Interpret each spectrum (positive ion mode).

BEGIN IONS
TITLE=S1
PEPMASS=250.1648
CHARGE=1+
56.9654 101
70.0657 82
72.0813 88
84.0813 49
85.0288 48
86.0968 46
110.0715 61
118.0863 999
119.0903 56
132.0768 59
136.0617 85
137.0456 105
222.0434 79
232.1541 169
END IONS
Ion C11H24NO5+, likely [M+H]+ of C11H23NO5; structure open. It comes off at 34 s.
Peak formulas, by exact mass: m/z 70.0657 C4H8N+ loss of C7H16O5; m/z 72.0813 C4H10N+ loss of C7H14O5; m/z 84.0813 C5H10N+ loss of C6H14O5; m/z 85.0288 C4H5O2+ loss of C7H19NO3; m/z 86.0968 C5H12N+ loss of C6H12O5; m/z 118.0863 C5H12NO2+ loss of C6H12O3; m/z 136.0617 C4H10NO4+ loss of C7H14O; m/z 137.0456 C4H9O5+ loss of C7H15N; m/z 232.1541 C11H22NO4+ loss of H2O

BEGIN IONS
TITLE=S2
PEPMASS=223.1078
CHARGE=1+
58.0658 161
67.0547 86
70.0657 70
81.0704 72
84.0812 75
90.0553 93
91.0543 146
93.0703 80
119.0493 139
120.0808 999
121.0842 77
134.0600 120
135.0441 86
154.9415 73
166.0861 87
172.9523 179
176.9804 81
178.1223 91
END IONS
Ion C11H15N2O3+, likely [M+H]+ of C11H14N2O3; structure open. Class: Carboxylic acids and derivatives. It comes off at 55 s.
Peak formulas, by exact mass: m/z 58.0658 C3H8N+ loss of C8H7NO3; m/z 67.0547 C5H7+ loss of C6H8N2O3; m/z 70.0657 C4H8N+ loss of C7H7NO3; m/z 81.0704 C6H9+ loss of C5H6N2O3; m/z 84.0812 C5H10N+ loss of C6H5NO3; m/z 90.0553 C3H8NO2+ loss of C8H7NO; m/z 91.0543 C7H7+ loss of C4H8N2O3; m/z 93.0703 C7H9+ loss of C4H6N2O3; m/z 119.0493 C8H7O+ loss of C3H8N2O2; m/z 120.0808 C8H10N+ loss of C3H5NO3; m/z 134.0600 C8H8NO+ loss of C3H7NO2; m/z 135.0441 C8H7O2+ loss of C3H8N2O; m/z 166.0861 C9H12NO2+ loss of C2H3NO
Possible structures for C11H14N2O3 [M+H]+ (probability): Glycyl-phenylalanine, NCC(=O)NC(Cc1ccccc1)C(=O)O, p=0.48; none of these, p=0.52

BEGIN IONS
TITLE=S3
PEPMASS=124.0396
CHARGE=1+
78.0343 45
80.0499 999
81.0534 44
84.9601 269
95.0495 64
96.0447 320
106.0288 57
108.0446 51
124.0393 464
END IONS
The ion is C6H6NO2+. It comes off at 58 s.
Peak formulas, by exact mass: m/z 78.0343 C5H4N+ loss of CH2O2; m/z 80.0499 C5H6N+ loss of CO2; m/z 96.0447 C5H6NO+ loss of CO; m/z 106.0288 C6H4NO+ loss of H2O; m/z 124.0393 C6H6NO2+ precursor

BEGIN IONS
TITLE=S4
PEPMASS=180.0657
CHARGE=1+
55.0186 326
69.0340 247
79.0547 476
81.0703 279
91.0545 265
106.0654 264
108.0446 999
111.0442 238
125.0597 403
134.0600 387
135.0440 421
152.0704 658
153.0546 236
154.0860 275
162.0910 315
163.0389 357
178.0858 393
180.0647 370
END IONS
The ion is C9H10NO3+. It comes off at 73 s.
Peak formulas, by exact mass: m/z 55.0186 C3H3O+ loss of C6H7NO2; m/z 69.0340 C4H5O+ loss of C5H5NO2; m/z 79.0547 C6H7+ loss of C3H3NO3; m/z 81.0703 C6H9+ loss of C3HNO3; m/z 91.0545 C7H7+ loss of C2H3NO3; m/z 106.0654 C7H8N+ loss of C2H2O3; m/z 108.0446 C6H6NO+ loss of C3H4O2; m/z 111.0442 C6H7O2+ loss of C3H3NO; m/z 125.0597 C7H9O2+ loss of C2HNO; m/z 134.0600 C8H8NO+ loss of CH2O2; m/z 135.0440 C8H7O2+ loss of CH3NO; m/z 152.0704 C8H10NO2+ loss of CO; m/z 153.0546 C8H9O3+ loss of HCN; m/z 163.0389 C9H7O3+ loss of NH3; m/z 180.0647 C9H10NO3+ precursor
Possible structures for C9H11NO4 [M+H-H2O]+ (probability): dopa, NC(Cc1ccc(O)c(O)c1)C(=O)O, p=0.20; none of these, p=0.80

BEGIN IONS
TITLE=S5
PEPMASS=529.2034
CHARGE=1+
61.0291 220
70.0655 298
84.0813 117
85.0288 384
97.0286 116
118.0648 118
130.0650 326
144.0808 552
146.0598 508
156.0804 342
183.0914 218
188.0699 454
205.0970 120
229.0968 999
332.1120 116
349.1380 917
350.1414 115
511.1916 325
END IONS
Ion C23H33N2O12+, likely [M+H]+ of C23H32N2O12; structure open. It comes off at 76 s.
Peak formulas, by exact mass: m/z 61.0291 C2H5O2+; m/z 70.0655 C4H8N+; m/z 84.0813 C5H10N+; m/z 85.0288 C4H5O2+; m/z 97.0286 C5H5O2+; m/z 118.0648 C8H8N+; m/z 130.0650 C9H8N+; m/z 144.0808 C10H10N+; m/z 146.0598 C9H8NO+; m/z 156.0804 C11H10N+; m/z 183.0914 C12H11N2+; m/z 205.0970 C11H13N2O2+; m/z 229.0968 C13H13N2O2+; m/z 332.1120 C17H18NO6+ loss of C6H15NO6; m/z 349.1380 C14H23NO9+•; m/z 511.1916 C23H31N2O11+ loss of H2O

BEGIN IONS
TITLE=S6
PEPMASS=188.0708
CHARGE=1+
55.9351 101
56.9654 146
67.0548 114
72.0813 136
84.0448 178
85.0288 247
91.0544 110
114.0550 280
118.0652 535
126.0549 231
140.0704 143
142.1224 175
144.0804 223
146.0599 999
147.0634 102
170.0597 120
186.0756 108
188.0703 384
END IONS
The ion is C11H10NO2+. May be an in-source fragment. It comes off at 93 s.
Peak formulas, by exact mass: m/z 67.0548 C5H7+ loss of C6H3NO2; m/z 84.0448 C4H6NO+ loss of C7H4O; m/z 85.0288 C4H5O2+ loss of C7H5N; m/z 91.0544 C7H7+ loss of C4H3NO2; m/z 118.0652 C8H8N+ loss of C3H2O2; m/z 144.0804 C10H10N+ loss of CO2; m/z 146.0599 C9H8NO+ loss of C2H2O; m/z 170.0597 C11H8NO+ loss of H2O; m/z 188.0703 C11H10NO2+ precursor

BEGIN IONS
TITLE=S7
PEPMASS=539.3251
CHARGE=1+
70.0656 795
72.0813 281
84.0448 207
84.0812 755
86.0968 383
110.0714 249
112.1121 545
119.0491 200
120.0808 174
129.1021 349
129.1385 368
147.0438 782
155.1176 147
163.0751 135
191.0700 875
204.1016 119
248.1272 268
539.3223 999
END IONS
Ion C30H43N4O5+, likely [M+H]+ of C30H42N4O5; structure open. It comes off at 134 s.
Peak formulas, by exact mass: m/z 70.0656 C4H8N+; m/z 72.0813 C4H10N+; m/z 84.0448 C4H6NO+; m/z 84.0812 C5H10N+; m/z 86.0968 C5H12N+; m/z 110.0714 C5H8N3+; m/z 112.1121 C7H14N+; m/z 119.0491 C8H7O+; m/z 120.0808 C8H10N+; m/z 129.1021 C6H13N2O+; m/z 129.1385 C7H17N2+; m/z 147.0438 C9H7O2+; m/z 155.1176 C8H15N2O+; m/z 163.0751 C10H11O2+; m/z 191.0700 C11H11O3+; m/z 204.1016 C12H14NO2+; m/z 248.1272 C12H16N4O2+•; m/z 539.3223 C30H43N4O5+ precursor

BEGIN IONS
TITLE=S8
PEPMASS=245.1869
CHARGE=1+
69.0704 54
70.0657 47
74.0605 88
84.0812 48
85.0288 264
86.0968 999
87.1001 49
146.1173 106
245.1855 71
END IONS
C12H24N2O3, [M+H]+: H-Leu-Ile-OH or an isomer (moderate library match). CCC(C)C(NC(=O)C(N)CC(C)C)C(=O)O. It comes off at 135 s.
Peak formulas, by exact mass: m/z 69.0704 C5H9+ loss of C7H16N2O3; m/z 70.0657 C4H8N+ loss of C8H17NO3; m/z 74.0605 C3H8NO+ loss of C9H17NO2; m/z 84.0812 C5H10N+ loss of C7H15NO3; m/z 86.0968 C5H12N+ loss of C7H13NO3; m/z 146.1173 C7H16NO2+ loss of C5H9NO; m/z 245.1855 C12H25N2O3+ precursor

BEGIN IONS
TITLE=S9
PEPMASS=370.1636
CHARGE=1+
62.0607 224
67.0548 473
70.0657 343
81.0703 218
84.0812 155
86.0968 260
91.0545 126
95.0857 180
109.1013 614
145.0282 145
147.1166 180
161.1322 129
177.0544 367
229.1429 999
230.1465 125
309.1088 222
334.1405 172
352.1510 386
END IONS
The ion is C14H29NO8P+. It comes off at 137 s.
Peak formulas, by exact mass: m/z 62.0607 C2H8NO+; m/z 67.0548 C5H7+; m/z 70.0657 C4H8N+; m/z 81.0703 C6H9+; m/z 84.0812 C5H10N+; m/z 86.0968 C5H12N+; m/z 91.0545 C7H7+; m/z 95.0857 C7H11+; m/z 109.1013 C8H13+; m/z 145.0282 C9H5O2+; m/z 147.1166 C11H15+; m/z 161.1322 C12H17+; m/z 177.0544 C10H9O3+ loss of C4H20NO5P; m/z 229.1429 C12H21O4+ loss of C2H8NO4P; m/z 334.1405 C14H25NO6P+ loss of 2 H2O; m/z 352.1510 C14H27NO7P+ loss of H2O

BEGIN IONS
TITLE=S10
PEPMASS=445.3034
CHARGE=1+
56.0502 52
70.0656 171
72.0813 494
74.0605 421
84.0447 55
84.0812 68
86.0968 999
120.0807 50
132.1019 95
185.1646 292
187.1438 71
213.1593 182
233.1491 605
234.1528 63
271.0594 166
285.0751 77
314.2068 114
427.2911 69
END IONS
Ion C21H41N4O6+, likely [M+H]+ of C21H40N4O6; structure open. It comes off at 141 s.
Peak formulas, by exact mass: m/z 56.0502 C3H6N+; m/z 70.0656 C4H8N+; m/z 72.0813 C4H10N+; m/z 74.0605 C3H8NO+; m/z 84.0447 C4H6NO+; m/z 84.0812 C5H10N+; m/z 86.0968 C5H12N+; m/z 120.0807 C8H10N+; m/z 132.1019 C6H14NO2+; m/z 185.1646 C10H21N2O+; m/z 187.1438 C9H19N2O2+; m/z 213.1593 C11H21N2O2+; m/z 233.1491 C10H21N2O4+; m/z 314.2068 C15H28N3O4+ loss of C6H13NO2; m/z 427.2911 C21H39N4O5+ loss of H2O

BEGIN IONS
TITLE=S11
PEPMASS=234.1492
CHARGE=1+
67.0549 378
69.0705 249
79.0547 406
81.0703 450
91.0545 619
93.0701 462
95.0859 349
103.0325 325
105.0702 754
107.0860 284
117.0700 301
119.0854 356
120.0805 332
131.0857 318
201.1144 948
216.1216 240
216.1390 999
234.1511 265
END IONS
The ion is C14H20NO2+. It comes off at 147 s.
Peak formulas, by exact mass: m/z 67.0549 C5H7+ loss of C9H13NO2; m/z 69.0705 C5H9+ loss of C9H11NO2; m/z 79.0547 C6H7+ loss of C8H13NO2; m/z 81.0703 C6H9+ loss of C8H11NO2; m/z 91.0545 C7H7+ loss of C7H13NO2; m/z 93.0701 C7H9+ loss of C7H11NO2; m/z 95.0859 C7H11+ loss of C7H9NO2; m/z 105.0702 C8H9+ loss of C6H11NO2; m/z 107.0860 C8H11+ loss of C6H9NO2; m/z 117.0700 C9H9+ loss of C5H11NO2; m/z 119.0854 C9H11+ loss of C5H9NO2; m/z 131.0857 C10H11+ loss of C4H9NO2; m/z 201.1144 C13H15NO+•; m/z 216.1390 C14H18NO+ loss of H2O; m/z 234.1511 C14H20NO2+ precursor

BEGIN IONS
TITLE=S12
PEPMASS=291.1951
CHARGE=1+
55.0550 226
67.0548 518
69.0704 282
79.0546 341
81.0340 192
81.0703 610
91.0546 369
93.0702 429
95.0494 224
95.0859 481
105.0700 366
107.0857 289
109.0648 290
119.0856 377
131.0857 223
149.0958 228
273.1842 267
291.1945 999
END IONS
The ion is C18H27O3+. It comes off at 150 s.
Peak formulas, by exact mass: m/z 55.0550 C4H7+; m/z 67.0548 C5H7+; m/z 69.0704 C5H9+; m/z 79.0546 C6H7+; m/z 81.0340 C5H5O+; m/z 81.0703 C6H9+; m/z 91.0546 C7H7+; m/z 93.0702 C7H9+ loss of C11H18O3; m/z 95.0494 C6H7O+ loss of C12H20O2; m/z 95.0859 C7H11+ loss of C11H16O3; m/z 105.0700 C8H9+ loss of C10H18O3; m/z 107.0857 C8H11+ loss of C10H16O3; m/z 109.0648 C7H9O+ loss of C11H18O2; m/z 119.0856 C9H11+ loss of C9H16O3; m/z 131.0857 C10H11+ loss of C8H16O3; m/z 149.0958 C10H13O+ loss of C8H14O2; m/z 273.1842 C18H25O2+ loss of H2O; m/z 291.1945 C18H27O3+ precursor

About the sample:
Organism or sample type: Mus musculus
Instrument: Q Exactive Plus
Sample metadata: material: oesophagus; strain: C3H/HeJ; method: C8 column, positive mode, Q Exactive Plus; treatment: infected, vehicle (water); time: 17 days after infection; health: acute Chagas disease
Data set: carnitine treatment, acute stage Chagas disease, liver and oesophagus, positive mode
